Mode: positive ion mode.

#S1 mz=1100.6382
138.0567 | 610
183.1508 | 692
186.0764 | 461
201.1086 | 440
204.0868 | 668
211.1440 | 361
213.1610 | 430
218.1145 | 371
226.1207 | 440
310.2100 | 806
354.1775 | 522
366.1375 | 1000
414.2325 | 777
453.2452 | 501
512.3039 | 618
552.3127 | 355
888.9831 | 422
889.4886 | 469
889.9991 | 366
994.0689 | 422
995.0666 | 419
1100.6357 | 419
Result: Unknown. RT = 3.9 min

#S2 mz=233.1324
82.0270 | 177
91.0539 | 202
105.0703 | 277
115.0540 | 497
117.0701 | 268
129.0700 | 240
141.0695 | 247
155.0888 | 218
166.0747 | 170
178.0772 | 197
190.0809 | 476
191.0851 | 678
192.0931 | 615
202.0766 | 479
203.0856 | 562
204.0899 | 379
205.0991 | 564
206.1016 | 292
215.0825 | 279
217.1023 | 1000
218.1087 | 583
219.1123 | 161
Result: Composition C18H17+; not identified further. RT = 4.6 min.
Peaks: 91.0539 = C7H7+; 105.0703 = C8H9+; 115.0540 = C9H7+; 117.0701 = C9H9+; 129.0700 = C10H9+; 141.0695 = C11H9+ loss of C7H8; 191.0851 = C15H11+ loss of C3H6; 203.0856 = C16H11+ loss of C2H6; 217.1023 = C17H13+ loss of CH4

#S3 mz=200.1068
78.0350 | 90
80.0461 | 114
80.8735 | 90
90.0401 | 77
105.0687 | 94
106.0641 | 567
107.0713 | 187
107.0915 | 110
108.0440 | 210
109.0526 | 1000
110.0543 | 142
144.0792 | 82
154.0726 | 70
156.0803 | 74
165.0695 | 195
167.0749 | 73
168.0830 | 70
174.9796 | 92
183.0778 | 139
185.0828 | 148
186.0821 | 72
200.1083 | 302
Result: Likely formula C13H13NO ([M+H]+, ion C13H14NO+). RT = 5.1 min.
Candidates for C13H13NO [M+H]+, with the chance of each: p-(p-Toluidino)phenol, Cc1ccc(Nc2ccc(O)cc2)cc1: 0.30; 3-(4-methylanilino)phenol, Cc1ccc(Nc2cccc(O)c2)cc1: 0.10; 4-(3-methylanilino)phenol, Cc1cccc(Nc2ccc(O)cc2)c1: 0.04; something else: 0.56
Peaks: 78.0350 = C5H4N+; 105.0687 = C8H9+ loss of C5H5NO; 106.0641 = C7H8N+ loss of C6H6O; 108.0440 = C6H6NO+ loss of C7H8; 156.0803 = C11H10N+ loss of C2H4O; 165.0695 = C13H9+ loss of H2O + NH3; 200.1083 = precursor

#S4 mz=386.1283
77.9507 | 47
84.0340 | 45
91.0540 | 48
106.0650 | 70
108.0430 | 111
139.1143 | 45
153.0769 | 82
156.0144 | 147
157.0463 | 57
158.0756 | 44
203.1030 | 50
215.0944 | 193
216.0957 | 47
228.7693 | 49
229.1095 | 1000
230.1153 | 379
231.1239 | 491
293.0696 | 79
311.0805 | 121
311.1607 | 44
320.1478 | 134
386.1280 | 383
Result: Likely formula C18H19N5O3S ([M+H]+, ion C18H20N5O3S+). Class: Benzene and substituted derivatives. RT = 5.4 min.
Candidates for C18H19N5O3S [M+H]+, with the chance of each: Nc1ccc(S(=O)(=O)Nc2nc3ccccc3nc2N2CCOCC2)cc1: 0.11; something else: 0.89
Peaks: 91.0540 = C7H7+; 106.0650 = C7H8N+; 153.0769 = C6H9N4O+; 158.0756 = C6H12N3S+; 229.1095 = C12H13N4O+; 231.1239 = C12H15N4O+; 386.1280 = precursor

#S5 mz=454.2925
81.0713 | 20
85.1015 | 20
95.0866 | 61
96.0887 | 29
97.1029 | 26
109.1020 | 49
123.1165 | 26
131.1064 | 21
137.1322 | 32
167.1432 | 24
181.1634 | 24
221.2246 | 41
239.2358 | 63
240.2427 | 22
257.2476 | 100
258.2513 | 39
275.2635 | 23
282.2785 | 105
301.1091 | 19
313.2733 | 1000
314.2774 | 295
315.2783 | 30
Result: Lipid: LPE 16:0 (C21H44NO7P, [M+H]+). RT = 6.4 min.
Peaks: 95.0866 = C7H11+; 109.1020 = C8H13+; 221.2246 = C16H29+; 239.2358 = C16H31O+; 257.2476 = C16H33O2+; 282.2785 = C18H36NO+; 313.2733 = C19H37O3+

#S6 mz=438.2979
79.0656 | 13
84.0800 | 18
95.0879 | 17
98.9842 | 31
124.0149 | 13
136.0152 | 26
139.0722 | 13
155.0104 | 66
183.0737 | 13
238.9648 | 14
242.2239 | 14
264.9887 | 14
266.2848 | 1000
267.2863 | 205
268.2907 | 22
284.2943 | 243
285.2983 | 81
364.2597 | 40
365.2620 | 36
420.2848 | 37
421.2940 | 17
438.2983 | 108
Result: Tentative: LPE O-16:1 (C21H44NO6P, [M+H]+). RT = 6.7 min.
Peaks: 84.0800 = C5H10N+; 98.9842 = H4O4P+; 124.0149 = C2H7NO3P+; 155.0104 = C3H8O5P+; 266.2848 = C18H36N+; 284.2943 = C18H38NO+; 364.2597 = C18H39NO4P+ loss of C3H6O2; 420.2848 = C21H43NO5P+ loss of H2O; 438.2983 = precursor

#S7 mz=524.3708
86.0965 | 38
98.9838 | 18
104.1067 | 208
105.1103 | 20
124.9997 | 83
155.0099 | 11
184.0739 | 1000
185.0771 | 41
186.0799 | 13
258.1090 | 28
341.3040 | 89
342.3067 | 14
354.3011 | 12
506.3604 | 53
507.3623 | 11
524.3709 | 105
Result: lysophosphatidylcholine; LPC 18:0; C26H54NO7P; [M+H]+. RT = 7.2 min.
Peaks: 104.1067 = C5H14NO+; 124.9997 = C2H6O4P+; 184.0739 = C5H15NO4P+; 341.3040 = C21H41O3+; 506.3604 = C26H53NO6P+ loss of H2O; 524.3709 = precursor

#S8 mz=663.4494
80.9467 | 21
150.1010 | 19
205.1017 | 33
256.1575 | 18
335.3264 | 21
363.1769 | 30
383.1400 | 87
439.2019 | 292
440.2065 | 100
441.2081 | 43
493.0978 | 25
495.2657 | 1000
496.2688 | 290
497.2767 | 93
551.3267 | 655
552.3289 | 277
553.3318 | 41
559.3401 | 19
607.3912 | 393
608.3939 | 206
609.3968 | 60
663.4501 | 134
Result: [M+H]+, C42H63O4P, CC(C)(C)c1ccc(OP(=O)(Oc2ccc(C(C)(C)C)cc2C(C)(C)C)Oc2ccc(C(C)(C)C)cc2C(C)(C)C)c(C(C)(C)C)c1, Tris(2,4-di-tert-butylphenyl)phosphate [level 2]. Compound class: Organic acids and derivatives > Organic phosphoric acids and derivatives. RT = 10.9 min.
Peaks: 383.1400 = C22H24O4P+; 439.2019 = C26H32O4P+; 495.2657 = C30H40O4P+; 551.3267 = C34H48O4P+; 607.3912 = C38H56O4P+ loss of C4H8; 663.4501 = precursor

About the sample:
Sample origin: Homo sapiens
MS platform: maXis
Method: RPLC positive mode, maXis impact HD
Material: breast milk
Project: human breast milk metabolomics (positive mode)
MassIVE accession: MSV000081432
